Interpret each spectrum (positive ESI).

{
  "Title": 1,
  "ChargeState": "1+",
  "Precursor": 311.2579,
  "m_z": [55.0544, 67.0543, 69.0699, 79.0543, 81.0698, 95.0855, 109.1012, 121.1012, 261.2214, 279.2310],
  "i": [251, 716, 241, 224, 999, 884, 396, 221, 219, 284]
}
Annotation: The ion is C19H35O3+. Likely class: Fatty Acyls. Eluted at 443 s.
Fragment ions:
  55.0544 C4H7+
  67.0543 C5H7+
  69.0699 C5H9+
  79.0543 C6H7+
  81.0698 C6H9+
  95.0855 C7H11+
  109.1012 C8H13+
  121.1012 C9H13+
  261.2214 C18H29O+ (CH6O2 lost)
  279.2310 C18H31O2+ (CH4O lost)

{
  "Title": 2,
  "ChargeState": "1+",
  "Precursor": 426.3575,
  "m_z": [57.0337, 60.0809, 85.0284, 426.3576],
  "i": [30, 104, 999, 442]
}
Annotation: The ion is C25H48NO4+. Likely class: Fatty Acyls. Eluted at 428 s.
Fragment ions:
  60.0809 C3H10N+
  85.0284 C4H5O2+
  426.3576 precursor

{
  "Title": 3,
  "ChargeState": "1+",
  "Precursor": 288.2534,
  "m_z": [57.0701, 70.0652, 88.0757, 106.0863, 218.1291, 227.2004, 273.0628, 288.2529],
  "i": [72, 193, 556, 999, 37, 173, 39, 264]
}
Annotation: [M+H]+, C16H33NO3, CCCCCCCCCCCC(=O)N(CCO)CCO, Lauryl diethanolamide [level 2] Branching and double-bond position are not determined by this spectrum. Eluted at 409 s.
Fragment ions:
  57.0701 C4H9+
  70.0652 C4H8N+
  88.0757 C4H10NO+
  106.0863 C4H12NO2+
  227.2004 C14H27O2+ (C2H7NO lost)
  288.2529 precursor

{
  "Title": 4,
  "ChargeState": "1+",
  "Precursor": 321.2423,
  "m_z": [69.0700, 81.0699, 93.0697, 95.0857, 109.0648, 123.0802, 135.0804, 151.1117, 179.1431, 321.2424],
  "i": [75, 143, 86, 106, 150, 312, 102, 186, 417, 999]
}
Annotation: The ion is C20H33O3+. Eluted at 442 s.
Fragment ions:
  69.0700 C5H9+
  81.0699 C6H9+
  93.0697 C7H9+
  95.0857 C7H11+
  109.0648 C7H9O+
  123.0802 C8H11O+
  135.0804 C9H11O+
  151.1117 C10H15O+
  179.1431 C12H19O+
  321.2424 precursor

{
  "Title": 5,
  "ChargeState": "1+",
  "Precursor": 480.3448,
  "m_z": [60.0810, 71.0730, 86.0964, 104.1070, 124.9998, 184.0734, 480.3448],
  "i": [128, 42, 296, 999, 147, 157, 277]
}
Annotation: The ion is C24H51NO6P+. Likely class: Glycerophospholipids. Eluted at 436 s.
Fragment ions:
  60.0810 C3H10N+
  86.0964 C5H12N+
  104.1070 C5H14NO+
  124.9998 C2H6O4P+
  184.0734 C5H15NO4P+
  480.3448 precursor

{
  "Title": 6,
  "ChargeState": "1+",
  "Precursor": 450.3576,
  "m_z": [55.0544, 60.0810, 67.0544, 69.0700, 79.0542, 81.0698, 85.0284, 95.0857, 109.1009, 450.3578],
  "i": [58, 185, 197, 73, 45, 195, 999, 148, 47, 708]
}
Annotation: The ion is C27H48NO4+. Likely class: Fatty Acyls. Eluted at 421 s.
Fragment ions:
  55.0544 C4H7+
  60.0810 C3H10N+
  67.0544 C5H7+
  69.0700 C5H9+
  79.0542 C6H7+
  81.0698 C6H9+
  85.0284 C4H5O2+
  95.0857 C7H11+
  109.1009 C8H13+
  450.3578 precursor

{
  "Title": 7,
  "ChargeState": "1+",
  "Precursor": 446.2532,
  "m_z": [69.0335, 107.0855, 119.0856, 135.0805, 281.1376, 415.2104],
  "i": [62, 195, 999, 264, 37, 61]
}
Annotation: Ion C25H36NO6+, likely [M+NH4]+ of C25H32O6; structure open. Eluted at 396 s.
Fragment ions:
  69.0335 C4H5O+
  107.0855 C8H11+
  119.0856 C9H11+
  135.0805 C9H11O+
  415.2104 C24H31O6+ (CH5N lost)
Structure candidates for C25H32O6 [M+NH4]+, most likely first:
  Cc1ccc(C2OC(C(O)CO)C3OC(c4ccc(C)c(C)c4)OC(C)C3O2)cc1C (13%)
  Cc1ccc(C2OC3COC(c4ccc(C(C)C)cc4)OC3C(C(O)CO)O2)cc1C (9%)
  Cc1ccc(C2OCC3OC(c4ccc(C(C)C)cc4)OC(C(O)CO)C3O2)cc1C (5%)
  not listed (73%)

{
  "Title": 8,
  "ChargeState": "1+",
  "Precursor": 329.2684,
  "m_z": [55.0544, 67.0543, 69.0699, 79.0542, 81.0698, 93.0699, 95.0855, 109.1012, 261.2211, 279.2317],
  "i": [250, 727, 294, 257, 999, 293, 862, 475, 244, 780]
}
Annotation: Ion C19H37O4+, likely [M+H]+ of C19H36O4; structure open. Eluted at 428 s.
Fragment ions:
  55.0544 C4H7+
  67.0543 C5H7+
  69.0699 C5H9+
  79.0542 C6H7+
  81.0698 C6H9+
  93.0699 C7H9+
  95.0855 C7H11+
  109.1012 C8H13+
  261.2211 C18H29O+ (CH8O3 lost)
  279.2317 C18H31O2+ (CH6O2 lost)

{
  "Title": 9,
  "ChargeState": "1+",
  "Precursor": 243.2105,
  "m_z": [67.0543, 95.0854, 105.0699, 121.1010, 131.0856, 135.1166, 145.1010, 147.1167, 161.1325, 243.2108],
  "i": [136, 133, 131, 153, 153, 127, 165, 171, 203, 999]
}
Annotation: The ion is C18H27+. Eluted at 430 s.
Fragment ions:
  67.0543 C5H7+
  95.0854 C7H11+
  105.0699 C8H9+
  121.1010 C9H13+
  131.0856 C10H11+
  135.1166 C10H15+
  145.1010 C11H13+ (C7H14 lost)
  147.1167 C11H15+ (C7H12 lost)
  161.1325 C12H17+ (C6H10 lost)
  243.2108 precursor

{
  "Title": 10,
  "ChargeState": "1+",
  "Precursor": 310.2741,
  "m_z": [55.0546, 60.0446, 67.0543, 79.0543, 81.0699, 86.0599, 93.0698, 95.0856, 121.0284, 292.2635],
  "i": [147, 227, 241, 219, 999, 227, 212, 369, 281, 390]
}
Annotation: The ion is C19H36NO2+. Eluted at 386 s.
Fragment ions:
  55.0546 C4H7+
  60.0446 C2H6NO+
  67.0543 C5H7+
  79.0543 C6H7+
  81.0699 C6H9+
  86.0599 C4H8NO+
  93.0698 C7H9+
  95.0856 C7H11+
  292.2635 C19H34NO+ (H2O lost)

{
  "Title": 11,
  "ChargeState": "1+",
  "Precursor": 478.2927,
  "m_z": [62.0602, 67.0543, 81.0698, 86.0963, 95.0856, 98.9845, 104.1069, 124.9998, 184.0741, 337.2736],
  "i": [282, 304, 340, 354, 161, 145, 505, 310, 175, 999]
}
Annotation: The ion is C23H45NO7P+. Likely class: Glycerophospholipids. Eluted at 437 s.
Fragment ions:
  62.0602 C2H8NO+
  67.0543 C5H7+
  81.0698 C6H9+
  86.0963 C5H12N+
  95.0856 C7H11+
  98.9845 H4O4P+
  104.1069 C5H14NO+
  124.9998 C2H6O4P+
  184.0741 C5H15NO4P+
  337.2736 C21H37O3+

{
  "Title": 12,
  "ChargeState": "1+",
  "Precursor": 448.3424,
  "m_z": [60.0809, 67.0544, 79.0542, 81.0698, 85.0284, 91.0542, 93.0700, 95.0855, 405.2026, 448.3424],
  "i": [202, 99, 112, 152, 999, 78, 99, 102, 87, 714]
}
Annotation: Tentative: CAR 20:4 (C27H45NO4, [M+H]+). Eluted at 413 s.
Fragment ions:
  60.0809 C3H10N+
  67.0544 C5H7+
  79.0542 C6H7+
  81.0698 C6H9+
  85.0284 C4H5O2+
  91.0542 C7H7+
  93.0700 C7H9+
  95.0855 C7H11+
  448.3424 precursor

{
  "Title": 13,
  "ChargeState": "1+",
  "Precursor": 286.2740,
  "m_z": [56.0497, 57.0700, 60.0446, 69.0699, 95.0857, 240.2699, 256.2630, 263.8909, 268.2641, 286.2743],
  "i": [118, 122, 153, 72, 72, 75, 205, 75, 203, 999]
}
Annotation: The ion is C17H36NO2+. Likely class: Organooxygen compounds. Eluted at 394 s.
Fragment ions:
  56.0497 C3H6N+
  57.0700 C4H9+
  60.0446 C2H6NO+
  69.0699 C5H9+
  95.0857 C7H11+
  256.2630 C16H34NO+ (CH2O lost)
  268.2641 C17H34NO+ (H2O lost)
  286.2743 precursor

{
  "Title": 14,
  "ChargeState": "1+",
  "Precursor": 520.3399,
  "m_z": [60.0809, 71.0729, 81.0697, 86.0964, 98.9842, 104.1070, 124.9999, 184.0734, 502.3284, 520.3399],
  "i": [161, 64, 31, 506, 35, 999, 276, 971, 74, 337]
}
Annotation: Fragments are those of a lysophosphatidylcholine. Mass fits LPC 18:2, C26H50NO7P, as [M+H]+. Eluted at 437 s.
Fragment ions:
  60.0809 C3H10N+
  86.0964 C5H12N+
  104.1070 C5H14NO+
  124.9999 C2H6O4P+
  184.0734 C5H15NO4P+
  502.3284 C26H49NO6P+ (H2O lost)
  520.3399 precursor

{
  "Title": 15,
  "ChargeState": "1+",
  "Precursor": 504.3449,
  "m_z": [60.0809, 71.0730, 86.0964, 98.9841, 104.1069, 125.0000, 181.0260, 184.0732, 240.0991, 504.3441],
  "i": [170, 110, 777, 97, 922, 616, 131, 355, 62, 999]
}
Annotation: Ion C26H51NO6P+, likely [M+H]+ of C26H50NO6P; structure open. Likely class: Glycerophospholipids. Eluted at 448 s.
Fragment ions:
  60.0809 C3H10N+
  86.0964 C5H12N+
  98.9841 H4O4P+
  104.1069 C5H14NO+
  125.0000 C2H6O4P+
  181.0260 C5H10O5P+
  184.0732 C5H15NO4P+
  240.0991 C8H19NO5P+
  504.3441 precursor

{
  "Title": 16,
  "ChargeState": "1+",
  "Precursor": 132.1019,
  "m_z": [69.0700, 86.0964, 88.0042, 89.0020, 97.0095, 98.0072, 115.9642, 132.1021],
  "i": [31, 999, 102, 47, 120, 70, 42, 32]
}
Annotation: Ion C6H14NO2+, likely [M+H]+ of C6H13NO2; structure open. Eluted at 452 s.
Fragment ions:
  86.0964 C5H12N+ (CH2O2 lost)
  132.1021 precursor
Structure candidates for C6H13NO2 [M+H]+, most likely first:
  Leucine, CC(C)CC(N)C(=O)O (13%)
  Isoleucine, CCC(C)C(N)C(=O)O (6%)
  Norleucine, CCCCC(N)C(=O)O (4%)
  not listed (77%)

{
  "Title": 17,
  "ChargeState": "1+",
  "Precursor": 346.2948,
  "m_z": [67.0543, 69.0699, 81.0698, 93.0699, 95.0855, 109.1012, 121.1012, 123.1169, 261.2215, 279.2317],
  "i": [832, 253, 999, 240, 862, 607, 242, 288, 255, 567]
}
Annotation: Ion C19H40NO4+, likely [M+NH4]+ of C19H36O4; structure open. Eluted at 429 s.
Fragment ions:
  67.0543 C5H7+
  69.0699 C5H9+
  81.0698 C6H9+
  93.0699 C7H9+
  95.0855 C7H11+
  109.1012 C8H13+
  121.1012 C9H13+
  123.1169 C9H15+
  261.2215 C18H29O+ (CH11NO3 lost)
  279.2317 C18H31O2+ (CH9NO2 lost)

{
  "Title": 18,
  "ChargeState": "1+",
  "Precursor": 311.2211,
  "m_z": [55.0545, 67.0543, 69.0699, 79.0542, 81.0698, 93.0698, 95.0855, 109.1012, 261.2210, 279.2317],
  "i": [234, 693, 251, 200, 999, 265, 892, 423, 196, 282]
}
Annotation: The ion is C18H31O4+. Eluted at 430 s.
Fragment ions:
  55.0545 C4H7+
  67.0543 C5H7+
  69.0699 C5H9+
  79.0542 C6H7+
  81.0698 C6H9+
  93.0698 C7H9+
  95.0855 C7H11+
  109.1012 C8H13+

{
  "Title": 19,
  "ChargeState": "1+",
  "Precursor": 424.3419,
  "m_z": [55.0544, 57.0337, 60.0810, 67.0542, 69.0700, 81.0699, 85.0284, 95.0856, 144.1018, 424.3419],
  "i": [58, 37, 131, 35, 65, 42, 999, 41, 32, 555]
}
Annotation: The ion is C25H46NO4+. Likely class: Fatty Acyls. Eluted at 413 s.
Fragment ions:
  55.0544 C4H7+
  60.0810 C3H10N+
  69.0700 C5H9+
  81.0699 C6H9+
  85.0284 C4H5O2+
  95.0856 C7H11+
  424.3419 precursor

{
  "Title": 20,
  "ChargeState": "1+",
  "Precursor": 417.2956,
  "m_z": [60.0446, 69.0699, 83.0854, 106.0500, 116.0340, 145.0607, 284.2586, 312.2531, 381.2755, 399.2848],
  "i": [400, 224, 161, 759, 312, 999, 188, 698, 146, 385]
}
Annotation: Ion C21H41N2O6+, likely [M+H]+ of C21H40N2O6; structure open. Likely class: Carboxylic acids and derivatives. Eluted at 438 s.
Fragment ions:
  60.0446 C2H6NO+
  69.0699 C5H9+
  83.0854 C6H11+
  106.0500 C3H8NO3+
  116.0340 C4H6NO3+
  145.0607 C5H9N2O3+
  284.2586 C17H34NO2+
  312.2531 C18H34NO3+
  381.2755 C21H37N2O4+ (2 H2O lost)
  399.2848 C21H39N2O5+ (H2O lost)
Structure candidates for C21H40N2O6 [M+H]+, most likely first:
  CCCCCCCCCCCCCC(O)CC(=O)NCC(=O)NC(CO)C(=O)O (in silico) (15%)
  CC(C)CCCCCCCCCCC(O)CC(=O)NCC(=O)NC(CO)C(=O)O (in silico) (6%)
  not listed (79%)

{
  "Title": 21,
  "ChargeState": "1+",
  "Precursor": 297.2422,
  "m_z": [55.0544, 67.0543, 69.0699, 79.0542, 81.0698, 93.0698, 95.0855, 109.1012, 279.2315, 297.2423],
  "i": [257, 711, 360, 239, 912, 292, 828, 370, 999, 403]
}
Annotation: The ion is C18H33O3+. Eluted at 429 s.
Fragment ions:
  55.0544 C4H7+
  67.0543 C5H7+
  69.0699 C5H9+
  79.0542 C6H7+
  81.0698 C6H9+
  93.0698 C7H9+
  95.0855 C7H11+
  109.1012 C8H13+
  279.2315 C18H31O2+ (H2O lost)
  297.2423 precursor

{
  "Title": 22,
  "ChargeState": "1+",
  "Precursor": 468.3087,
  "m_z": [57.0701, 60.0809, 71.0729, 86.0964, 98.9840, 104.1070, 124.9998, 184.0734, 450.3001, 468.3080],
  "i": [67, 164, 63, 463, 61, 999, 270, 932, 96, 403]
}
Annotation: [M+H]+ of LPC 14:0, C22H46NO7P (rule-based lipid annotation). The spectrum gives chain length, not branching or attachment site. Eluted at 415 s.
Fragment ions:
  57.0701 C4H9+
  60.0809 C3H10N+
  86.0964 C5H12N+
  98.9840 H4O4P+
  104.1070 C5H14NO+
  124.9998 C2H6O4P+
  184.0734 C5H15NO4P+
  468.3080 precursor

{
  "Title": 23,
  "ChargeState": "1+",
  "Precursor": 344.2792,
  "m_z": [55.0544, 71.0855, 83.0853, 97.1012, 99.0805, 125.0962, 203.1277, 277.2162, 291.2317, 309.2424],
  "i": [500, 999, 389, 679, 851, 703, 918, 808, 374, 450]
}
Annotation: The ion is C19H38NO4+. Likely class: Fatty Acyls. Eluted at 431 s.
Fragment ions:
  55.0544 C4H7+
  71.0855 C5H11+
  83.0853 C6H11+
  97.1012 C7H13+
  99.0805 C6H11O+
  125.0962 C8H13O+
  203.1277 C10H19O4+
  277.2162 C18H29O2+ (CH9NO2 lost)
  291.2317 C19H31O2+ (2 H2O + NH3 lost)
  309.2424 C19H33O3+ (H2O + NH3 lost)

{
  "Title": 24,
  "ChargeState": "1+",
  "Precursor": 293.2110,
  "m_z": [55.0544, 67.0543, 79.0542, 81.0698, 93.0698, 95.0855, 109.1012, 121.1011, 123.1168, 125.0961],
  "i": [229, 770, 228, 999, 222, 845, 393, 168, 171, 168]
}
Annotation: The ion is C18H29O3+. Eluted at 429 s.
Fragment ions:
  55.0544 C4H7+
  67.0543 C5H7+
  79.0542 C6H7+
  81.0698 C6H9+
  93.0698 C7H9+
  95.0855 C7H11+
  109.1012 C8H13+
  121.1011 C9H13+
  123.1168 C9H15+
  125.0961 C8H13O+

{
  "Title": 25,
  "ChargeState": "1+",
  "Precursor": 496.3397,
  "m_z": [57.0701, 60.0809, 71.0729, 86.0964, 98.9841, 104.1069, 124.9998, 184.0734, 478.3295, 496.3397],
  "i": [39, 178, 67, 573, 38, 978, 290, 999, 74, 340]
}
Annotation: Lipid: LPC 16:0 (C24H50NO7P, [M+H]+). The spectrum gives chain length, not branching or attachment site. Eluted at 451 s.
Fragment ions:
  60.0809 C3H10N+
  86.0964 C5H12N+
  104.1069 C5H14NO+
  124.9998 C2H6O4P+
  184.0734 C5H15NO4P+
  478.3295 C24H49NO6P+ (H2O lost)
  496.3397 precursor

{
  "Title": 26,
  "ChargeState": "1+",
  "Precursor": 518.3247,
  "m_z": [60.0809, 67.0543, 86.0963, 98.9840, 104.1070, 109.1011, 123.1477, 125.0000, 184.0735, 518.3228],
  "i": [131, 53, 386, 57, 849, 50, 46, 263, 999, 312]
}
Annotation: Lipid: LPC 18:3 (C26H48NO7P, [M+H]+). Double-bond position and branching are not determined. Eluted at 418 s.
Fragment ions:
  60.0809 C3H10N+
  67.0543 C5H7+
  86.0963 C5H12N+
  98.9840 H4O4P+
  104.1070 C5H14NO+
  109.1011 C8H13+
  125.0000 C2H6O4P+
  184.0735 C5H15NO4P+
  518.3228 precursor

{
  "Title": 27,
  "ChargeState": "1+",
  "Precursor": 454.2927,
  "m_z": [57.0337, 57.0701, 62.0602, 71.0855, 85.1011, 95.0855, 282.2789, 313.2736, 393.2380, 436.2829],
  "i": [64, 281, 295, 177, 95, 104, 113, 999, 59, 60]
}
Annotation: Level 3: LPE 16:0 | C21H44NO7P | [M+H]+. Branching and the place of the chain on the backbone are not determined. Eluted at 451 s.
Fragment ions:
  57.0337 C3H5O+
  57.0701 C4H9+
  62.0602 C2H8NO+
  71.0855 C5H11+
  85.1011 C6H13+
  95.0855 C7H11+
  282.2789 C18H36NO+
  313.2736 C19H37O3+
  436.2829 C21H43NO6P+ (H2O lost)

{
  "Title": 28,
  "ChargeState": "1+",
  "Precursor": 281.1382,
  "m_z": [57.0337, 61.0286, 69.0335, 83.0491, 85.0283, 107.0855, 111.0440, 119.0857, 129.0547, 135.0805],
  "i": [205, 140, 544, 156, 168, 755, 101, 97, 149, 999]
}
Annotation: The ion is C15H21O5+. Eluted at 396 s.
Fragment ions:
  57.0337 C3H5O+
  61.0286 C2H5O2+
  69.0335 C4H5O+
  83.0491 C5H7O+
  85.0283 C4H5O2+
  107.0855 C8H11+
  111.0440 C6H7O2+
  119.0857 C9H11+
  129.0547 C6H9O3+
  135.0805 C9H11O+
Structure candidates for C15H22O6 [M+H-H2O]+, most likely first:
  Cc1ccc(C2OC(CO)C(O)C(C(O)CO)O2)cc1C (27%)
  Cc1ccc(C2OCC(O)C(C(O)C(O)CO)O2)cc1C (9%)
  Cc1ccc(C2OCC(O)C(C(O)C(O)CO)O2)c(C)c1 (7%)
  not listed (57%)

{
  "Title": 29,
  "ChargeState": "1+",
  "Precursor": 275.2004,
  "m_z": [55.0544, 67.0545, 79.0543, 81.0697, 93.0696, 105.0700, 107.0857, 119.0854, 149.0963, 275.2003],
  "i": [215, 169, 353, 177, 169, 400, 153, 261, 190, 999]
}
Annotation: The ion is C18H27O2+. Likely class: Fatty Acyls. Eluted at 433 s.
Fragment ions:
  55.0544 C4H7+
  67.0545 C5H7+
  79.0543 C6H7+
  81.0697 C6H9+
  93.0696 C7H9+
  105.0700 C8H9+
  107.0857 C8H11+
  119.0854 C9H11+
  149.0963 C10H13O+
  275.2003 precursor

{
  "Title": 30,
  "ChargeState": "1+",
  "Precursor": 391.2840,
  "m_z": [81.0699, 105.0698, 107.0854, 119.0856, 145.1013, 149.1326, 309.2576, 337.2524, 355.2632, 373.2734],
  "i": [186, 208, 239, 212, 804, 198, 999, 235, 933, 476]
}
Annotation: [M+H]+ of 12-Ketolithocholic acid (C24H38O4); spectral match. CC(CCC(=O)O)C1CCC2C3CCC4CC(O)CCC4(C)C3CC(=O)C12C A positional isomer or stereoisomer could give the same spectrum. Eluted at 388 s.
Fragment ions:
  81.0699 C6H9+
  105.0698 C8H9+
  107.0854 C8H11+
  119.0856 C9H11+
  145.1013 C11H13+
  149.1326 C11H17+
  309.2576 C23H33+ (CH6O4 lost)
  337.2524 C24H33O+ (3 H2O lost)
  355.2632 C24H35O2+ (2 H2O lost)
  373.2734 C24H37O3+ (H2O lost)

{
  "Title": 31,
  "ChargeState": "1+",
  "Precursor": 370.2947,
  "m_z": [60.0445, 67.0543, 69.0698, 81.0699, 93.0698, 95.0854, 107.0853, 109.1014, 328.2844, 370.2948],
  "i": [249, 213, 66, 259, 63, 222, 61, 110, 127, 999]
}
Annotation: Best ion formula, uncertain: C21H40NO4+. Eluted at 430 s.
Fragment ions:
  60.0445 C2H6NO+
  67.0543 C5H7+
  69.0698 C5H9+
  81.0699 C6H9+
  93.0698 C7H9+
  95.0854 C7H11+
  107.0853 C8H11+
  109.1014 C8H13+
  328.2844 C19H38NO3+ (C2H2O lost)
  370.2948 precursor

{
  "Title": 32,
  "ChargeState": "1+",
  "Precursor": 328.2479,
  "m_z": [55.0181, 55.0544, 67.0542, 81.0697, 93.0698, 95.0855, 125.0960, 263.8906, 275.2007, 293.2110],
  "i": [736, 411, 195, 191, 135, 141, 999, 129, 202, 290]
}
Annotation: The ion is C18H34NO4+. Eluted at 427 s.
Fragment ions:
  55.0181 C3H3O+
  55.0544 C4H7+
  67.0542 C5H7+
  81.0697 C6H9+
  93.0698 C7H9+
  95.0855 C7H11+
  125.0960 C8H13O+
  275.2007 C18H27O2+ (2 H2O + NH3 lost)
  293.2110 C18H29O3+ (H2O + NH3 lost)

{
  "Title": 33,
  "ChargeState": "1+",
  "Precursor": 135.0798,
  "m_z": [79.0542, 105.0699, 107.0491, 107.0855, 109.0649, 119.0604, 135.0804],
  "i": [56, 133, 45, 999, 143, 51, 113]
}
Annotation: The ion is C9H11O+. Likely class: Benzene and substituted derivatives. Possibly formed in the source. Eluted at 396 s.
Fragment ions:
  79.0542 C6H7+ (C3H4O lost)
  105.0699 C8H9+ (CH2O lost)
  107.0491 C7H7O+ (C2H4 lost)
  107.0855 C8H11+ (CO lost)
  109.0649 C7H9O+ (C2H2 lost)
  135.0804 precursor

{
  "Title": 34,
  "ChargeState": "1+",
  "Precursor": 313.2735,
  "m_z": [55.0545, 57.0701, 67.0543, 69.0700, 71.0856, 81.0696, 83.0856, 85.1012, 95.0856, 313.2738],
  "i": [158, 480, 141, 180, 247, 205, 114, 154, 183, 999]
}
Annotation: The ion is C19H37O3+. Likely class: Glycerolipids. Eluted at 418 s.
Fragment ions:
  55.0545 C4H7+
  57.0701 C4H9+
  67.0543 C5H7+
  69.0700 C5H9+
  71.0856 C5H11+
  81.0696 C6H9+
  83.0856 C6H11+
  85.1012 C6H13+
  95.0856 C7H11+
  313.2738 precursor

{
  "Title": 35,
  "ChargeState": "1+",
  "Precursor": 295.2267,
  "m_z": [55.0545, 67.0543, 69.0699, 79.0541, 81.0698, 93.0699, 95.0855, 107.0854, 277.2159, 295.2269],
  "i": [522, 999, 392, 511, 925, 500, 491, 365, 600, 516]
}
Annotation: The ion is C18H31O3+. Eluted at 399 s.
Fragment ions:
  55.0545 C4H7+
  67.0543 C5H7+
  69.0699 C5H9+
  79.0541 C6H7+
  81.0698 C6H9+
  93.0699 C7H9+
  95.0855 C7H11+
  107.0854 C8H11+
  277.2159 C18H29O2+ (H2O lost)
  295.2269 precursor

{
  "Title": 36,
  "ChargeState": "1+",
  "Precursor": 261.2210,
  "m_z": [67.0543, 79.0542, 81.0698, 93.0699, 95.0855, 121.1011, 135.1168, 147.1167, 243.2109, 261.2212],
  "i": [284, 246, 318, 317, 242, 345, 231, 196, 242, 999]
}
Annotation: The ion is C18H29O+. Eluted at 429 s.
Fragment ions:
  67.0543 C5H7+
  79.0542 C6H7+
  81.0698 C6H9+
  93.0699 C7H9+
  95.0855 C7H11+
  121.1011 C9H13+
  135.1168 C10H15+
  147.1167 C11H15+
  243.2109 C18H27+ (H2O lost)
  261.2212 precursor

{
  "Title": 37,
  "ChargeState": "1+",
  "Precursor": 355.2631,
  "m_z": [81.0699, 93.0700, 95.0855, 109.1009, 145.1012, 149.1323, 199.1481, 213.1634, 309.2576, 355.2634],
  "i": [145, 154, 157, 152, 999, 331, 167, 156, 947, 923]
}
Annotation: The ion is C24H35O2+. Likely class: Steroids and steroid derivatives. Possibly formed in the source. Eluted at 390 s.
Fragment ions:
  81.0699 C6H9+
  93.0700 C7H9+
  95.0855 C7H11+
  109.1009 C8H13+
  145.1012 C11H13+
  149.1323 C11H17+
  199.1481 C15H19+
  213.1634 C16H21+
  309.2576 C23H33+ (CH2O2 lost)
  355.2634 precursor

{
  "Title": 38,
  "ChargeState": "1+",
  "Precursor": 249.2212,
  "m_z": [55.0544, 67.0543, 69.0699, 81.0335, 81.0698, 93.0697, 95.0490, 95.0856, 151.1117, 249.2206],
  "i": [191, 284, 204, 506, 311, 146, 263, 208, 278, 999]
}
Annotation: The ion is C17H29O+. Eluted at 450 s.
Fragment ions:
  55.0544 C4H7+
  67.0543 C5H7+
  69.0699 C5H9+
  81.0335 C5H5O+
  81.0698 C6H9+
  93.0697 C7H9+
  95.0490 C6H7O+
  95.0856 C7H11+
  151.1117 C10H15O+ (C7H14 lost)
  249.2206 precursor

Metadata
Species: Mus musculus
Acquired on: Q Exactive
Study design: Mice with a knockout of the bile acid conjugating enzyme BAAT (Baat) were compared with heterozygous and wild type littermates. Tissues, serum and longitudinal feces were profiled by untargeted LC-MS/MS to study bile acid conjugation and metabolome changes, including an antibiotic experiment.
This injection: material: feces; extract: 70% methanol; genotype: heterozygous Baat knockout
Data set: BAAT knockout mouse metabolome
